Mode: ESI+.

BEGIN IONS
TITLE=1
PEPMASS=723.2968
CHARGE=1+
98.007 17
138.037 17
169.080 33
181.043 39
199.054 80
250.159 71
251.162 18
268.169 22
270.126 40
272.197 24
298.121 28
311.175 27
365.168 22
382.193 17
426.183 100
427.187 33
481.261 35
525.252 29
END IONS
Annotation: Ion C36H47N6O6S2+, likely [M+H]+ of C36H46N6O6S2; structure open. Class: Carboxylic acids and derivatives. (p = 0.97). RT 5.0 min.
Peak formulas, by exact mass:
- m/z 272.197 C13H26N3O3+
- m/z 268.169 C10H26N3O3S+
- m/z 199.054 C8H11N2O2S+
- m/z 169.080 C8H13N2S+
- m/z 138.037 C7H8NS+
- m/z 98.007 C4H4NS+
Candidates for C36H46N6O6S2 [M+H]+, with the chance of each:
- 0.22 CC(C)c1nc(CN(O)C(=O)NC(C(=O)NC(Cc2ccccc2)CC(O)C(Cc2ccccc2)NC(=O)OCc2cncs2)C(C)C)cs1
- 0.14 CC(C)C(NC(=O)NCc1csc(C(C)(C)O)n1)C(=O)NC(Cc1ccccc1)CC(O)C(Cc1ccccc1)NC(=O)OCc1cncs1 (in silico)
- 0.64 none of these

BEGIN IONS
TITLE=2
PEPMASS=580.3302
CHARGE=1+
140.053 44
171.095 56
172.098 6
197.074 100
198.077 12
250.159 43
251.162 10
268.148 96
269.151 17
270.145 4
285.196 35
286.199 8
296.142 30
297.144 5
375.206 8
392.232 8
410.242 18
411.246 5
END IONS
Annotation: Ion C32H46N5O3S+, likely [M+H]+ of C32H45N5O3S; structure open. Class: Carboxylic acids and derivatives. (p = 0.94). RT 5.1 min.
Peak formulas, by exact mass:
- m/z 392.232 C24H30N3O2+
- m/z 296.142 C19H20O3+•
- m/z 268.148 C13H22N3OS+
- m/z 197.074 C9H13N2OS+
- m/z 171.095 C8H15N2S+
- m/z 140.053 C7H10NS+
Candidates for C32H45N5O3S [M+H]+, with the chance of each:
- 0.60 CC(C)c1nc(CN(C)C(=O)NC(C(=O)NC(Cc2ccccc2)CC(O)C(N)Cc2ccccc2)C(C)C)cs1
- 0.40 none of these

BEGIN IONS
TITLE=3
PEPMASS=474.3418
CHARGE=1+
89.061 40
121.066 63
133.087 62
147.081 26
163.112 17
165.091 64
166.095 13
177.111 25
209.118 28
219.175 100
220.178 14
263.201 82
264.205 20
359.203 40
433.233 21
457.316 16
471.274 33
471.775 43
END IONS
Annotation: Ion C25H48NO7+, likely [M+NH4]+ of C25H44O7; structure open. (p = 0.95). RT 6.4 min.
Peak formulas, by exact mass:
- m/z 457.316 C25H45O7+ loss of NH3
- m/z 219.175 C15H23O+
- m/z 209.118 C12H17O3+
- m/z 165.091 C10H13O2+
- m/z 163.112 C11H15O+
- m/z 147.081 C10H11O+
- m/z 121.066 C8H9O+

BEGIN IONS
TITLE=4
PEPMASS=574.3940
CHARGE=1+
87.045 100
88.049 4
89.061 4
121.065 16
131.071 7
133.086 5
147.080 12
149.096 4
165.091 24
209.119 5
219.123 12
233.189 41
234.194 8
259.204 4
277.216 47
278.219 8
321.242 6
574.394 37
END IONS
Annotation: Ion C30H56NO9+, likely [M+NH4]+ of C30H52O9; structure open. (p = 0.99). RT 7.2 min.
Peak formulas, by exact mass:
- m/z 574.394 C30H56NO9+ precursor
- m/z 321.242 C20H33O3+
- m/z 277.216 C18H29O2+
- m/z 219.123 C10H19O5+
- m/z 209.119 C12H17O3+
- m/z 165.091 C10H13O2+
- m/z 149.096 C10H13O+
- m/z 147.080 C10H11O+
- m/z 133.086 C6H13O3+
- m/z 131.071 C6H11O3+
- m/z 121.065 C8H9O+
- m/z 87.045 C4H7O2+
Candidates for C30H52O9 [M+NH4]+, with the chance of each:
- 0.18 CC(=O)OCCOCCOCCOCCOCCOCCOCCOc1ccc(C(C)(C)CC(C)(C)C)cc1 (in silico)
- 0.17 CCCCCCCCc1ccc(OCCOCCOCCOCCOCCOCCOCCOC(C)=O)cc1
- 0.04 CCCCCCCCc1ccc(OCCOCCOCCOCCOCCOCCOCCOCC=O)cc1
- 0.61 none of these

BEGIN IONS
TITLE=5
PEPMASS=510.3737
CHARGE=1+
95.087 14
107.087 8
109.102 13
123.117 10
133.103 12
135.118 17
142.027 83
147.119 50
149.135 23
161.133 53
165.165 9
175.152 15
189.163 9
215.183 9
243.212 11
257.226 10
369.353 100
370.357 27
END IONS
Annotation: Ion C29H53NO4P+, likely [M+H]+ of C29H52NO4P; structure open. Class: Steroids and steroid derivatives. (p = 0.74). RT 7.9 min.
Peak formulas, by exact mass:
- m/z 369.353 C27H45+
- m/z 257.226 C19H29+
- m/z 243.212 C18H27+
- m/z 165.165 C12H21+
- m/z 161.133 C12H17+
- m/z 142.027 C2H9NO4P+
- m/z 135.118 C10H15+
- m/z 123.117 C9H15+
- m/z 109.102 C8H13+
- m/z 95.087 C7H11+
Candidates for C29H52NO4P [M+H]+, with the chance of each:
- 0.22 CC(C)CCCC(C)C1CCC2C3CC=C4CC(OP(=O)(O)OCCN)CCC4(C)C3CCC12C
- 0.04 CC(C)CCCC(C)C1CCC2C3CC=C4CC(NCCOP(=O)(O)O)CCC4(C)C3CCC12C (in silico)
- 0.74 none of these

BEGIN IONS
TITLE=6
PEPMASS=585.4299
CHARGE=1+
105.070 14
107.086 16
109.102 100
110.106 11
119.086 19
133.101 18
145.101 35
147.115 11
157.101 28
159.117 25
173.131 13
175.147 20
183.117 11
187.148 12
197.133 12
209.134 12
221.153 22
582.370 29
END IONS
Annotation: C40H56O3, [M+H]+: Antheraxanthin or an isomer (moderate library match). C(=CC=C(C)C=CC=C(C)C=CC12OC1(C)CC(O)CC2(C)C)C=C(C)C=CC=C(C)C=CC1=C(C)CC(O)CC1(C)C. Class: Lipids and lipid-like molecules / Prenol lipids. RT 8.6 min.
Peak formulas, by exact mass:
- m/z 197.133 C15H17+
- m/z 187.148 C14H19+
- m/z 183.117 C14H15+
- m/z 159.117 C12H15+
- m/z 157.101 C12H13+
- m/z 145.101 C11H13+
- m/z 133.101 C10H13+
- m/z 119.086 C9H11+
- m/z 109.102 C8H13+
- m/z 107.086 C8H11+
- m/z 105.070 C8H9+

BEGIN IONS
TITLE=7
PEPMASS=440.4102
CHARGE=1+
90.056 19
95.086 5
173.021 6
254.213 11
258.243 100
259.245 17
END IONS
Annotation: Ion C27H54NO3+, likely [M+H]+ of C27H53NO3; structure open. Class: Carboxylic acids and derivatives. (p = 0.99). RT 9.9 min.
Peak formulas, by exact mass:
- m/z 258.243 C15H32NO2+
- m/z 254.213 C15H28NO2+
- m/z 95.086 C7H11+
- m/z 90.056 C3H8NO2+
Candidates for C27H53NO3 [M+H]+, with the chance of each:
- 0.13 dodecyl 2-[dodecanoyl(methyl)amino]acetate, CCCCCCCCCCCCOC(=O)CN(C)C(=O)CCCCCCCCCCC
- 0.04 dodecyl (2S)-2-(dodecanoylamino)propanoate, CCCCCCCCCCCCOC(=O)C(C)NC(=O)CCCCCCCCCCC
- 0.83 none of these

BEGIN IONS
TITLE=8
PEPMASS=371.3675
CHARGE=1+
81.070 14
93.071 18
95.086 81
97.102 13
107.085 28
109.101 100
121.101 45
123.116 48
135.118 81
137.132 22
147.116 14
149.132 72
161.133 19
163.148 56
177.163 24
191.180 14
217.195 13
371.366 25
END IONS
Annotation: The ion is C27H47+. Class: Steroids and steroid derivatives. (p = 1.00). RT 10.5 min.
Peak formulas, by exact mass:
- m/z 371.366 C27H47+ precursor
- m/z 217.195 C16H25+
- m/z 191.180 C14H23+
- m/z 163.148 C12H19+
- m/z 161.133 C12H17+
- m/z 149.132 C11H17+
- m/z 147.116 C11H15+
- m/z 137.132 C10H17+
- m/z 135.118 C10H15+
- m/z 123.116 C9H15+
- m/z 121.101 C9H13+
- m/z 109.101 C8H13+
- m/z 107.085 C8H11+
- m/z 97.102 C7H13+
- m/z 95.086 C7H11+
- m/z 93.071 C7H9+
- m/z 81.070 C6H9+

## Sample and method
Organism: Homo sapiens
Acquired on: maXis
Preparation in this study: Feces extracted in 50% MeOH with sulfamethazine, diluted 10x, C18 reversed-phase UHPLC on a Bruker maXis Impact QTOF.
Extract: 50% methanol
Clinical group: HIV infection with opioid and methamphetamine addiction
Material: feces
Method: C18 RP-UHPLC, Bruker maXis Impact
Treatment: with buffer
Dataset: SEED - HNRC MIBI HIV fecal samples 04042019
Tags: CMI, SEED, HIV, fecal, Human
